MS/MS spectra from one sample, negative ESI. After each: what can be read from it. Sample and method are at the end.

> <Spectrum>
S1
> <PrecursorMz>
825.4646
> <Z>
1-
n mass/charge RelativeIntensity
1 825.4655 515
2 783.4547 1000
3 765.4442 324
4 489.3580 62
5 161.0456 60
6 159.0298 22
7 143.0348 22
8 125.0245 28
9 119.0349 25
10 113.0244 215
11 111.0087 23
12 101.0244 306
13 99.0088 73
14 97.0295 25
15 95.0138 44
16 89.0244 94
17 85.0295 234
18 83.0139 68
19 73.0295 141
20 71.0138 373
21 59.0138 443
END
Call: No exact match. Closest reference: a known compound, CC(=O)OCC1OC(OC2CCC34CC35CC(O)C3(C)C(C(C)CCC=C(C)C(=O)O)C(O)CC3(C)C5CCC4C2(C)C)C(O)C(O)C1OC1OCC(O)C(O)C1O ([M-H]- 823.4485), shifted by +2.0157 (+H2). That gives C43H70O15 ([M-H]-). The scaffold is a hypothesis. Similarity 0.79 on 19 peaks. Energy setting: 27.5.
Peak assignments: m/z 59.0138 C2H3O2- | m/z 71.0138 C3H3O2- | m/z 73.0295 C3H5O2- | m/z 83.0139 C4H3O2- | m/z 85.0295 C4H5O2- | m/z 89.0244 C3H5O3- | m/z 95.0138 C5H3O2- | m/z 97.0295 C5H5O2- | m/z 99.0088 C4H3O3- | m/z 101.0244 C4H5O3- | m/z 111.0087 C5H3O3- | m/z 113.0244 C5H5O3- | m/z 125.0245 C6H5O3- | m/z 143.0348 C6H7O4- | m/z 161.0456 C6H9O5- | m/z 489.3580 C30H49O5- | m/z 765.4442 C41H65O13- loss of C2H4O2 | m/z 783.4547 C41H67O14- loss of C2H2O | m/z 825.4655 C43H69O15- (precursor)

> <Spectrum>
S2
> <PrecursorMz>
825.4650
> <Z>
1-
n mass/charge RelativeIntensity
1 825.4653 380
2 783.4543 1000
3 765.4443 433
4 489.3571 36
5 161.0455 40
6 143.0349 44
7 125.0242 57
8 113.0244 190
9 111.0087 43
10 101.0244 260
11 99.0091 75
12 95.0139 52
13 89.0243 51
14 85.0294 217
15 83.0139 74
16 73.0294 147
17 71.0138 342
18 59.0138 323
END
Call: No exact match. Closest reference: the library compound, CC(=O)OCC1OC(OC2CCC34CC35CC(O)C3(C)C(C(C)CCC=C(C)C(=O)O)C(O)CC3(C)C5CCC4C2(C)C)C(O)C(O)C1OC1OCC(O)C(O)C1O ([M-H]- 823.4485), shifted by +2.0157 (+H2). So [M-H]- of C43H70O15. Treat the relationship as a lead only. Energy setting: 27.5.
Peak assignments: m/z 59.0138 C2H3O2- | m/z 71.0138 C3H3O2- | m/z 73.0294 C3H5O2- | m/z 83.0139 C4H3O2- | m/z 85.0294 C4H5O2- | m/z 89.0243 C3H5O3- | m/z 95.0139 C5H3O2- | m/z 99.0091 C4H3O3- | m/z 101.0244 C4H5O3- | m/z 111.0087 C5H3O3- | m/z 113.0244 C5H5O3- | m/z 125.0242 C6H5O3- | m/z 143.0349 C6H7O4- | m/z 161.0455 C6H9O5- | m/z 765.4443 C41H65O13- loss of C2H4O2 | m/z 783.4543 C41H67O14- loss of C2H2O | m/z 825.4653 C43H69O15- (precursor)

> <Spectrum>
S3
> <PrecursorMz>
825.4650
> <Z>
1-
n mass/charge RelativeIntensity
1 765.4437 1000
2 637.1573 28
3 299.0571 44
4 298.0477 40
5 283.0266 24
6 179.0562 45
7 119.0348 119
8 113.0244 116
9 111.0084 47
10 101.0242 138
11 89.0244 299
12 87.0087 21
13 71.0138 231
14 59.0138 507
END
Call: The ion is C43H69O15-. (p = 1.00). Energy setting: 27.5.
Peak assignments: m/z 59.0138 C2H3O2- | m/z 71.0138 C3H3O2- | m/z 89.0244 C3H5O3- | m/z 101.0242 C4H5O3- | m/z 111.0084 C5H3O3- | m/z 113.0244 C5H5O3- | m/z 119.0348 C4H7O4- | m/z 179.0562 C6H11O6- | m/z 299.0571 C16H11O6- | m/z 765.4437 C41H65O13- loss of C2H4O2

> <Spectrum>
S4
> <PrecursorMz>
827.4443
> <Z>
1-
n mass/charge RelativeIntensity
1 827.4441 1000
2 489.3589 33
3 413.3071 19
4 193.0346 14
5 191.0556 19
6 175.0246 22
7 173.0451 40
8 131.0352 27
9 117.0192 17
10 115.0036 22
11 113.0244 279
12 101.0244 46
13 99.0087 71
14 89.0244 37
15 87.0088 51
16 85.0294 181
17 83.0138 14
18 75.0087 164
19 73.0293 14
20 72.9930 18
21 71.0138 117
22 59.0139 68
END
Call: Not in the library, but it fragments like Ilexoside xlviii (CC1(C)CCC2(C(=O)OC3OC(CO)C(O)C(O)C3O)CCC3(C)C(=CCC4C5(C)CCC(OC6OC(C(=O)O)C(O)C(O)C6O)C(C)(CO)C5CCC43C)C2C1) offset by +18.0106 = +H2O. That gives C42H67O16-. Most simply water added: a hydrated form, or a less dehydrated ion of the same compound, position undetermined. The formula is firmer than the structure. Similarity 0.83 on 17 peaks. Energy setting: 27.5.
Peak assignments: m/z 59.0139 C2H3O2- | m/z 71.0138 C3H3O2- | m/z 72.9930 C2HO3- | m/z 73.0293 C3H5O2- | m/z 75.0087 C2H3O3- | m/z 83.0138 C4H3O2- | m/z 85.0294 C4H5O2- | m/z 87.0088 C3H3O3- | m/z 89.0244 C3H5O3- | m/z 99.0087 C4H3O3- | m/z 101.0244 C4H5O3- | m/z 113.0244 C5H5O3- | m/z 115.0036 C4H3O4- | m/z 117.0192 C4H5O4- | m/z 131.0352 C5H7O4- | m/z 175.0246 C6H7O6- | m/z 489.3589 C30H49O5- | m/z 827.4441 C42H67O16- (precursor)

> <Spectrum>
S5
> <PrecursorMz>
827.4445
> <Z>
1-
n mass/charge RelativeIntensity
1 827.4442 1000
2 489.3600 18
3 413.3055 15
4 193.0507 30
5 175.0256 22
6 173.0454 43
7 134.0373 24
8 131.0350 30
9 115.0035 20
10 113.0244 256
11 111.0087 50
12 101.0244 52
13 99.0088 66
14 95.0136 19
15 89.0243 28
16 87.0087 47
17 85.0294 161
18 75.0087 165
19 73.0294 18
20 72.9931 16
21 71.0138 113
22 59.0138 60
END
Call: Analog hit: Ilexoside xlviii | CC1(C)CCC2(C(=O)OC3OC(CO)C(O)C(O)C3O)CCC3(C)C(=CCC4C5(C)CCC(OC6OC(C(=O)O)C(O)C(O)C6O)C(C)(CO)C5CCC43C)C2C1 | [M-H]- | delta +18.0106 | +H2O. Ion formula C42H67O16-. Treat the relationship as a lead only. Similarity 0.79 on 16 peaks. Energy setting: 27.5.
Peak assignments: m/z 59.0138 C2H3O2- | m/z 71.0138 C3H3O2- | m/z 72.9931 C2HO3- | m/z 73.0294 C3H5O2- | m/z 75.0087 C2H3O3- | m/z 85.0294 C4H5O2- | m/z 87.0087 C3H3O3- | m/z 89.0243 C3H5O3- | m/z 95.0136 C5H3O2- | m/z 99.0088 C4H3O3- | m/z 101.0244 C4H5O3- | m/z 113.0244 C5H5O3- | m/z 115.0035 C4H3O4- | m/z 131.0350 C5H7O4- | m/z 175.0256 C6H7O6- | m/z 489.3600 C30H49O5- | m/z 827.4442 C42H67O16- (precursor)

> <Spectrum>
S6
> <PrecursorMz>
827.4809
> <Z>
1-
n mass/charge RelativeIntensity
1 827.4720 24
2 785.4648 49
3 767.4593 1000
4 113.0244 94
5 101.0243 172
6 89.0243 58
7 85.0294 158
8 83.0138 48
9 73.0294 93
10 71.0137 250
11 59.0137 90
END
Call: Level 3: related to the [M+CH3COO]- ion of 26-(Hexopyranosyloxy)-1,21-dihydroxy-9,19-cyclolanost-24-en-3-yl hexopyranoside, CC(=CCCC(CO)C1CCC2(C)C3CCC4C(C)(C)C(OC5OC(CO)C(O)C(O)C5O)CC(O)C45CC35CCC12C)COC1OC(CO)C(O)C(O)C1O, with -CH2O (-30.0106 Da). That gives C41H68O13 ([M+CH3COO]-). The formula is firmer than the structure. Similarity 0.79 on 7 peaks. Energy setting: 27.5.
Peak assignments: m/z 59.0137 C2H3O2- | m/z 71.0137 C3H3O2- | m/z 83.0138 C4H3O2- | m/z 85.0294 C4H5O2- | m/z 89.0243 C3H5O3- | m/z 101.0243 C4H5O3- | m/z 113.0244 C5H5O3- | m/z 767.4593 C41H67O13- loss of C2H4O2 | m/z 827.4720 C43H71O15- (precursor)

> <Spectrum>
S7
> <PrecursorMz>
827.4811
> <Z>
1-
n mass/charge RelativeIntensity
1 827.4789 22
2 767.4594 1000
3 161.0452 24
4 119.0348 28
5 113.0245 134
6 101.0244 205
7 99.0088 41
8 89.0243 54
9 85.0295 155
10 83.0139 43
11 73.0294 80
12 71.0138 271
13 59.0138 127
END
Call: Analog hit: 26-(Hexopyranosyloxy)-1,21-dihydroxy-9,19-cyclolanost-24-en-3-yl hexopyranoside | CC(=CCCC(CO)C1CCC2(C)C3CCC4C(C)(C)C(OC5OC(CO)C(O)C(O)C5O)CC(O)C45CC35CCC12C)COC1OC(CO)C(O)C(O)C1O | [M+CH3COO]- | delta -30.0106 | -CH2O. Ion C43H71O15-, neutral C41H68O13. The scaffold is a hypothesis. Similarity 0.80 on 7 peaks. Energy setting: 27.5.
Peak assignments: m/z 59.0138 C2H3O2- | m/z 71.0138 C3H3O2- | m/z 83.0139 C4H3O2- | m/z 85.0295 C4H5O2- | m/z 89.0243 C3H5O3- | m/z 101.0244 C4H5O3- | m/z 113.0245 C5H5O3- | m/z 119.0348 C4H7O4- | m/z 161.0452 C6H9O5- | m/z 767.4594 C41H67O13- loss of C2H4O2 | m/z 827.4789 C43H71O15- (precursor)

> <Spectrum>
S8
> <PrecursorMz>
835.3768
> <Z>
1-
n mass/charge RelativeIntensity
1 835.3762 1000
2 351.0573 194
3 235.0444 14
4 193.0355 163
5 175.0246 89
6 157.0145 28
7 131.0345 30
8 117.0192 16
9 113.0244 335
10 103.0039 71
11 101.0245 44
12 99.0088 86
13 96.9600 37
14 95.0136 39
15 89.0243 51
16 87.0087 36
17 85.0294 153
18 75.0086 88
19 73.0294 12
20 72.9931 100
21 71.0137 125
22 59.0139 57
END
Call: Ion C42H59O17-, likely [M-H]- of C42H60O17; structure open. (p = 0.97). Energy setting: 27.5.
Chance of each structure for C42H60O17 [M-H]-: CC12CC3(OC1=O)C1=CC(=O)C4C5(C)CCC(OC6OC(C(=O)O)C(O)C(O)C6OC6OC(C(=O)O)C(O)C(O)C6O)C(C)(C)C5CCC4(C)C1(C)CCC3(C)CC2O (0.06) | CC1(C)C(OC2OC(C(=O)O)C(O)C(O)C2OC2OC(C(=O)O)C(O)C(O)C2O)CCC2(C)C1CCC1(C)C2C(=O)C=C2C3CC4(CO)CC(OC4=O)C3(C)CCC21C (0.04) | CC12CC(OC1=O)C1(C)CCC3(C)C(=CC(=O)C4C5(C)CCC(OC6OC(C(=O)O)C(O)C(O)C6OC6OC(C(=O)O)C(O)C(O)C6O)C(C)(CO)C5CCC43C)C1C2 (0.04) | something else (0.86)
Peak assignments: m/z 59.0139 C2H3O2- | m/z 71.0137 C3H3O2- | m/z 72.9931 C2HO3- | m/z 75.0086 C2H3O3- | m/z 85.0294 C4H5O2- | m/z 87.0087 C3H3O3- | m/z 89.0243 C3H5O3- | m/z 95.0136 C5H3O2- | m/z 99.0088 C4H3O3- | m/z 101.0245 C4H5O3- | m/z 103.0039 C3H3O4- | m/z 113.0244 C5H5O3- | m/z 117.0192 C4H5O4- | m/z 131.0345 C5H7O4- | m/z 157.0145 C6H5O5- | m/z 175.0246 C6H7O6- | m/z 193.0355 C6H9O7- | m/z 351.0573 C12H15O12- | m/z 835.3762 C42H59O17- (precursor)

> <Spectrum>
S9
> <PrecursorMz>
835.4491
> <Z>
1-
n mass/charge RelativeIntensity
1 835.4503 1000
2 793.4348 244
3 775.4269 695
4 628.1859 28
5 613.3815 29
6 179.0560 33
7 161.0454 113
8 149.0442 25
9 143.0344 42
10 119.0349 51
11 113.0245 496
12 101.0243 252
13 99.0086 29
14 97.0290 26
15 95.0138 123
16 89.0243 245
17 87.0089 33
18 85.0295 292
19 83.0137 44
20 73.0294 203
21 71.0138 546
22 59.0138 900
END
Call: The ion is C44H67O15-. (p = 0.96). Energy setting: 27.5.
Peak assignments: m/z 59.0138 C2H3O2- | m/z 71.0138 C3H3O2- | m/z 73.0294 C3H5O2- | m/z 83.0137 C4H3O2- | m/z 85.0295 C4H5O2- | m/z 89.0243 C3H5O3- | m/z 95.0138 C5H3O2- | m/z 101.0243 C4H5O3- | m/z 113.0245 C5H5O3- | m/z 119.0349 C4H7O4- | m/z 143.0344 C6H7O4- | m/z 161.0454 C6H9O5- | m/z 775.4269 C42H63O13- loss of C2H4O2 | m/z 835.4503 C44H67O15- (precursor)

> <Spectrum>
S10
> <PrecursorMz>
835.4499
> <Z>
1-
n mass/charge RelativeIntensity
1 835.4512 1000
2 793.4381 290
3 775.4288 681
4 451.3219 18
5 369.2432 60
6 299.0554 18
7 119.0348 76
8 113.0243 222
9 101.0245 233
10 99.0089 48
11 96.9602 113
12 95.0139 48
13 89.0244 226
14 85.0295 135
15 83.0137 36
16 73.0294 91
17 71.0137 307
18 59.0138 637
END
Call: The ion is C44H67O15-. (p = 0.96). Energy setting: 27.5.
Peak assignments: m/z 59.0138 C2H3O2- | m/z 71.0137 C3H3O2- | m/z 73.0294 C3H5O2- | m/z 83.0137 C4H3O2- | m/z 85.0295 C4H5O2- | m/z 89.0244 C3H5O3- | m/z 95.0139 C5H3O2- | m/z 99.0089 C4H3O3- | m/z 101.0245 C4H5O3- | m/z 113.0243 C5H5O3- | m/z 119.0348 C4H7O4- | m/z 369.2432 C24H33O3- | m/z 775.4288 C42H63O13- loss of C2H4O2 | m/z 793.4381 C42H65O14- loss of C2H2O | m/z 835.4512 C44H67O15- (precursor)

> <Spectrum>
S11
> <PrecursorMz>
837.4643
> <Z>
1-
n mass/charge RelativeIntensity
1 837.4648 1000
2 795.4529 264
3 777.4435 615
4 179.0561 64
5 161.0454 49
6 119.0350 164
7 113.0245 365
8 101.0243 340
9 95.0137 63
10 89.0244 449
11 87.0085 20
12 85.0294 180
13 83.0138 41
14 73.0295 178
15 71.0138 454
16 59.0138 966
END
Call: The ion is C44H69O15-. (p = 1.00). Energy setting: 27.5.
Peak assignments: m/z 59.0138 C2H3O2- | m/z 71.0138 C3H3O2- | m/z 73.0295 C3H5O2- | m/z 83.0138 C4H3O2- | m/z 85.0294 C4H5O2- | m/z 89.0244 C3H5O3- | m/z 95.0137 C5H3O2- | m/z 101.0243 C4H5O3- | m/z 113.0245 C5H5O3- | m/z 119.0350 C4H7O4- | m/z 161.0454 C6H9O5- | m/z 179.0561 C6H11O6- | m/z 777.4435 C42H65O13- loss of C2H4O2 | m/z 795.4529 C42H67O14- loss of C2H2O | m/z 837.4648 C44H69O15- (precursor)

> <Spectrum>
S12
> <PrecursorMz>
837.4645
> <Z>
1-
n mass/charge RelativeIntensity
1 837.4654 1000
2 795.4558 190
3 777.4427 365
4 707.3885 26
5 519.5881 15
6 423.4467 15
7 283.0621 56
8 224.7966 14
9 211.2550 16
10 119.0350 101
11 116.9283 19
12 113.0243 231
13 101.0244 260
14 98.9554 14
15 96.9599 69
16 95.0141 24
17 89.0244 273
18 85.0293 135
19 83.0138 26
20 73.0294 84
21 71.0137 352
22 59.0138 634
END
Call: The ion is C44H69O15-. (p = 1.00). Energy setting: 27.5.
Peak assignments: m/z 59.0138 C2H3O2- | m/z 71.0137 C3H3O2- | m/z 73.0294 C3H5O2- | m/z 83.0138 C4H3O2- | m/z 85.0293 C4H5O2- | m/z 89.0244 C3H5O3- | m/z 101.0244 C4H5O3- | m/z 113.0243 C5H5O3- | m/z 119.0350 C4H7O4- | m/z 283.0621 C16H11O5- | m/z 707.3885 C34H59O15- | m/z 777.4427 C42H65O13- loss of C2H4O2 | m/z 795.4558 C42H67O14- loss of C2H2O | m/z 837.4654 C44H69O15- (precursor)

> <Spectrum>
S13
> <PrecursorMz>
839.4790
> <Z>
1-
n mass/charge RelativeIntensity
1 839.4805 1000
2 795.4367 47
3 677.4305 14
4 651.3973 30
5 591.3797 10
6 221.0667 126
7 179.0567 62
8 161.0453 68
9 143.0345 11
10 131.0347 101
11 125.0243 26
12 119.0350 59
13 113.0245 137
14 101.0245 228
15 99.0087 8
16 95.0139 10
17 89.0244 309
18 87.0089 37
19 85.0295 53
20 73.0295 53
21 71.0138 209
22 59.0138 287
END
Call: Ion C44H71O15-, likely [M-H]- of C44H72O15; structure open. (p = 0.94). Energy setting: 27.5.
Peak assignments: m/z 59.0138 C2H3O2- | m/z 71.0138 C3H3O2- | m/z 73.0295 C3H5O2- | m/z 85.0295 C4H5O2- | m/z 87.0089 C3H3O3- | m/z 89.0244 C3H5O3- | m/z 101.0245 C4H5O3- | m/z 113.0245 C5H5O3- | m/z 119.0350 C4H7O4- | m/z 125.0243 C6H5O3- | m/z 131.0347 C5H7O4- | m/z 161.0453 C6H9O5- | m/z 179.0567 C6H11O6- | m/z 221.0667 C8H13O7- | m/z 651.3973 C32H59O13- | m/z 677.4305 C38H61O10- | m/z 839.4805 C44H71O15- (precursor)

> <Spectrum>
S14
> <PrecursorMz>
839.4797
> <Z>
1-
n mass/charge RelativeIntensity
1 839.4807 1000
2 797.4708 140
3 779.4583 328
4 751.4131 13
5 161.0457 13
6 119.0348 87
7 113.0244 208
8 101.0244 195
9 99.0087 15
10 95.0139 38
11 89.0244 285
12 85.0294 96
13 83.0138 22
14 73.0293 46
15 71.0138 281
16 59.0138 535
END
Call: The ion is C44H71O15-. (p = 0.98). Energy setting: 27.5.
Peak assignments: m/z 59.0138 C2H3O2- | m/z 71.0138 C3H3O2- | m/z 73.0293 C3H5O2- | m/z 83.0138 C4H3O2- | m/z 85.0294 C4H5O2- | m/z 89.0244 C3H5O3- | m/z 95.0139 C5H3O2- | m/z 101.0244 C4H5O3- | m/z 113.0244 C5H5O3- | m/z 119.0348 C4H7O4- | m/z 779.4583 C42H67O13- loss of C2H4O2 | m/z 797.4708 C42H69O14- loss of C2H2O | m/z 839.4807 C44H71O15- (precursor)

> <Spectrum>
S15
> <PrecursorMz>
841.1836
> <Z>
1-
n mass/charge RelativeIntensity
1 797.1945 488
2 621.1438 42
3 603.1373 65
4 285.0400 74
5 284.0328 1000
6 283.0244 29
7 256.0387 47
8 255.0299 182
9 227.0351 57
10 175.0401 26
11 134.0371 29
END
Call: Ion C39H37O21-, likely [M-H]- of C39H38O21; structure open. Class: Flavonoids. (p = 0.92). Energy setting: 27.5.
Peak assignments: m/z 227.0351 C13H7O4- | m/z 284.0328 C15H8O6-• | m/z 285.0400 C15H9O6- | m/z 603.1373 C28H27O15- | m/z 797.1945 C38H37O19- loss of CO2

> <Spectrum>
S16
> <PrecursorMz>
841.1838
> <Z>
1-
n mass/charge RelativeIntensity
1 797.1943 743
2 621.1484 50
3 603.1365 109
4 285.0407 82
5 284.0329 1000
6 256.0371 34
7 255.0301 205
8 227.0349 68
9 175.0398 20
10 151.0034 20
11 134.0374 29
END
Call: Ion C39H37O21-, likely [M-H]- of C39H38O21; structure open. Class: Flavonoids. (p = 0.92). Energy setting: 27.5.
Peak assignments: m/z 227.0349 C13H7O4- | m/z 284.0329 C15H8O6-• | m/z 285.0407 C15H9O6- | m/z 603.1365 C28H27O15- | m/z 621.1484 C28H29O16- | m/z 797.1943 C38H37O19- loss of CO2

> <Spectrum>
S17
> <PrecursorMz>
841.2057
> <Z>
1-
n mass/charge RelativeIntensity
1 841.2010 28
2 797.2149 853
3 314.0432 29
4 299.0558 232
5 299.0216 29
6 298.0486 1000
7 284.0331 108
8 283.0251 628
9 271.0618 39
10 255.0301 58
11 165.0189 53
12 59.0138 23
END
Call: Ion C36H41O23-, likely [M-H]- of C36H42O23; structure open. Class: Flavonoids. (p = 1.00). Energy setting: 27.5.
Chance of each structure for C36H42O23 [M-H]-: COc1cc(O)c2c(=O)c(OC3OC(CO)C(O)C(O)C3OC3OCC(O)(CO)C3O)c(-c3ccc(OC4OC(COC(=O)CC(=O)O)C(O)C(O)C4O)cc3)oc2c1 (in silico) (0.08) | COc1cc(O)c2c(=O)c(OC3OC(COC4OC(COC(=O)CC(=O)O)C(O)C(O)C4O)C(O)C(O)C3OC3OCC(O)(CO)C3O)c(-c3ccc(O)cc3)oc2c1 (in silico) (0.04) | COc1cc(O)c2c(=O)c(OC3OC(COC(=O)CC(=O)O)C(O)C(O)C3OC3OCC(O)(CO)C3O)c(-c3ccc(OC4OC(CO)C(O)C(O)C4O)cc3)oc2c1 (in silico) (0.04) | something else (0.84)
Peak assignments: m/z 165.0189 C8H5O4- | m/z 284.0331 C15H8O6-• | m/z 298.0486 C16H10O6-• | m/z 299.0558 C16H11O6- | m/z 797.2149 C35H41O21- loss of CO2 | m/z 841.2010 C36H41O23- (precursor)

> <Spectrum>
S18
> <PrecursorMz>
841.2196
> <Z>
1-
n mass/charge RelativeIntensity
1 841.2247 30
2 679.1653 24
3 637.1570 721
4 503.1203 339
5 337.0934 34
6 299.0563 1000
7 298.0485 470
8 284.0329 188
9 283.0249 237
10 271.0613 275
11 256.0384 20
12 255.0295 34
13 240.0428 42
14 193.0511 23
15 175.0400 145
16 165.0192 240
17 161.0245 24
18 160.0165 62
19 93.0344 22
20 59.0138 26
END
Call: Ion C40H41O20-, likely [M-H]- of C40H42O20; structure open. Class: Flavonoids. (p = 0.99). Energy setting: 27.5.
Peak assignments: m/z 165.0192 C8H5O4- | m/z 175.0400 C10H7O3- | m/z 271.0613 C15H11O5- | m/z 284.0329 C15H8O6-• | m/z 298.0485 C16H10O6-• | m/z 299.0563 C16H11O6- | m/z 503.1203 C24H23O12- | m/z 637.1570 C32H29O14- | m/z 841.2247 C40H41O20- (precursor)

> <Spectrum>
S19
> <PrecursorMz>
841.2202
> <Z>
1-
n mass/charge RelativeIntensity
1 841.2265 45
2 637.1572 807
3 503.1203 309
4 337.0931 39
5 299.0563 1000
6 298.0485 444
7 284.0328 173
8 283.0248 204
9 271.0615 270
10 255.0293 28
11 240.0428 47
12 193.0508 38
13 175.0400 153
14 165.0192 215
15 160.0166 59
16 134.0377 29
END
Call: Ion C40H41O20-, likely [M-H]- of C40H42O20; structure open. Class: Flavonoids. (p = 0.99). Energy setting: 27.5.
Peak assignments: m/z 165.0192 C8H5O4- | m/z 175.0400 C10H7O3- | m/z 271.0615 C15H11O5- | m/z 284.0328 C15H8O6-• | m/z 298.0485 C16H10O6-• | m/z 299.0563 C16H11O6- | m/z 503.1203 C24H23O12- | m/z 637.1572 C32H29O14- | m/z 841.2265 C40H41O20- (precursor)

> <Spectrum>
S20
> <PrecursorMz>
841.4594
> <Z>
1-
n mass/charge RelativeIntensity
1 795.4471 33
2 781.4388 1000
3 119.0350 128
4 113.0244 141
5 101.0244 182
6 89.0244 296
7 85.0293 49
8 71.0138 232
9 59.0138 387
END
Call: The ion is C43H69O16-. (p = 1.00). Energy setting: 27.5.
Peak assignments: m/z 59.0138 C2H3O2- | m/z 71.0138 C3H3O2- | m/z 85.0293 C4H5O2- | m/z 89.0244 C3H5O3- | m/z 101.0244 C4H5O3- | m/z 113.0244 C5H5O3- | m/z 119.0350 C4H7O4- | m/z 781.4388 C41H65O14- loss of C2H4O2

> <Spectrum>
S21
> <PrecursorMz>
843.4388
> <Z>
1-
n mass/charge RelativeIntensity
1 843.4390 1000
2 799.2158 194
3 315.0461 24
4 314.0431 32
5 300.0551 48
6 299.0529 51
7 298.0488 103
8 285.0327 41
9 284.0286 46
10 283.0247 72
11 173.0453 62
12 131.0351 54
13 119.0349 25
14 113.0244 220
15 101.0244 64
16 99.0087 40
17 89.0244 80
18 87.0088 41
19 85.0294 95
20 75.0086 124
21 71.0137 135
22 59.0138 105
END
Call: Ion C42H67O17-, likely [M-H]- of C42H68O17; structure open. (p = 0.93). Energy setting: 27.5.
Peak assignments: m/z 59.0138 C2H3O2- | m/z 71.0137 C3H3O2- | m/z 75.0086 C2H3O3- | m/z 85.0294 C4H5O2- | m/z 87.0088 C3H3O3- | m/z 89.0244 C3H5O3- | m/z 99.0087 C4H3O3- | m/z 101.0244 C4H5O3- | m/z 113.0244 C5H5O3- | m/z 119.0349 C4H7O4- | m/z 131.0351 C5H7O4- | m/z 173.0453 C7H9O5- | m/z 298.0488 C16H10O6-• | m/z 314.0431 C16H10O7-• | m/z 843.4390 C42H67O17- (precursor)

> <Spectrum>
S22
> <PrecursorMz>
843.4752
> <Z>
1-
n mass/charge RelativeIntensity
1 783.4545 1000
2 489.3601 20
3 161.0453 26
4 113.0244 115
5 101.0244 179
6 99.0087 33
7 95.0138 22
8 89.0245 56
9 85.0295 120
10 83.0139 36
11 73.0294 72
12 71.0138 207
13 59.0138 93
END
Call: The ion is C43H71O16-. Class: Steroids and steroid derivatives. (p = 1.00). Energy setting: 27.5.
Peak assignments: m/z 59.0138 C2H3O2- | m/z 71.0138 C3H3O2- | m/z 73.0294 C3H5O2- | m/z 85.0295 C4H5O2- | m/z 89.0245 C3H5O3- | m/z 101.0244 C4H5O3- | m/z 113.0244 C5H5O3- | m/z 783.4545 C41H67O14- loss of C2H4O2

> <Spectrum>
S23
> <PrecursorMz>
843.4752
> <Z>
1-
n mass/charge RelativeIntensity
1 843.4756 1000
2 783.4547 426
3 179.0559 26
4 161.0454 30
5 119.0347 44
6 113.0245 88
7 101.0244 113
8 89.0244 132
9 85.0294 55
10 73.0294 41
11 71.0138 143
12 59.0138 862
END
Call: The ion is C43H71O16-. Class: Steroids and steroid derivatives. (p = 1.00). Energy setting: 27.5.
Peak assignments: m/z 59.0138 C2H3O2- | m/z 71.0138 C3H3O2- | m/z 73.0294 C3H5O2- | m/z 85.0294 C4H5O2- | m/z 89.0244 C3H5O3- | m/z 101.0244 C4H5O3- | m/z 113.0245 C5H5O3- | m/z 119.0347 C4H7O4- | m/z 783.4547 C41H67O14- loss of C2H4O2 | m/z 843.4756 C43H71O16- (precursor)

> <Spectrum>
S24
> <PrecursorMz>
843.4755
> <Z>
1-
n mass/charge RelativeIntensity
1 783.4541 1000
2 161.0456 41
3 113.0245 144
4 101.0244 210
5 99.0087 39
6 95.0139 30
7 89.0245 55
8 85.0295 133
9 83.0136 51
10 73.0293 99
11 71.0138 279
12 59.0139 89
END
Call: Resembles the [M+HCOO]- spectrum of Astragaloside III (CC(C)(O)C1CCC(C)(C2C(O)CC3(C)C4CC(O)C5C(C)(C)C(OC6OCC(O)C(O)C6OC6OC(CO)C(O)C(O)C6O)CCC56CC46CCC23C)O1, m/z 829.4591); the precursor differs by +CH2. That gives C42H70O14 ([M+HCOO]-). Probably one more CH2 (methylated form or homolog); the site is not known. Treat the relationship as a lead only. Energy setting: 27.5.
Peak assignments: m/z 59.0139 C2H3O2- | m/z 71.0138 C3H3O2- | m/z 73.0293 C3H5O2- | m/z 83.0136 C4H3O2- | m/z 85.0295 C4H5O2- | m/z 89.0245 C3H5O3- | m/z 95.0139 C5H3O2- | m/z 99.0087 C4H3O3- | m/z 101.0244 C4H5O3- | m/z 113.0245 C5H5O3- | m/z 161.0456 C6H9O5- | m/z 783.4541 C41H67O14- loss of C2H4O2

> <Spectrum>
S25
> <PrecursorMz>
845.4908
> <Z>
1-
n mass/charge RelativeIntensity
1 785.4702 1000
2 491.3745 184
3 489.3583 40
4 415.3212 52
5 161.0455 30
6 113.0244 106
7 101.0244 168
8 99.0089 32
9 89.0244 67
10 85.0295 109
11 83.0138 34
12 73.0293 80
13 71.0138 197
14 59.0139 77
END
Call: Ion C43H73O16-, likely [M+CH3COO]- of C41H70O14; structure open. (p = 0.98). Energy setting: 27.5.
Peak assignments: m/z 59.0139 C2H3O2- | m/z 71.0138 C3H3O2- | m/z 73.0293 C3H5O2- | m/z 85.0295 C4H5O2- | m/z 89.0244 C3H5O3- | m/z 101.0244 C4H5O3- | m/z 113.0244 C5H5O3- | m/z 415.3212 C27H43O3- | m/z 489.3583 C30H49O5- | m/z 491.3745 C30H51O5- | m/z 785.4702 C41H69O14- loss of C2H4O2

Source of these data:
Species named by the depositors: Astragalus membranaceus
Acquired on: Q Exactive
Dataset: Reference metabolome of Astragalus membranaceus, several tissues, redundant spectra removed
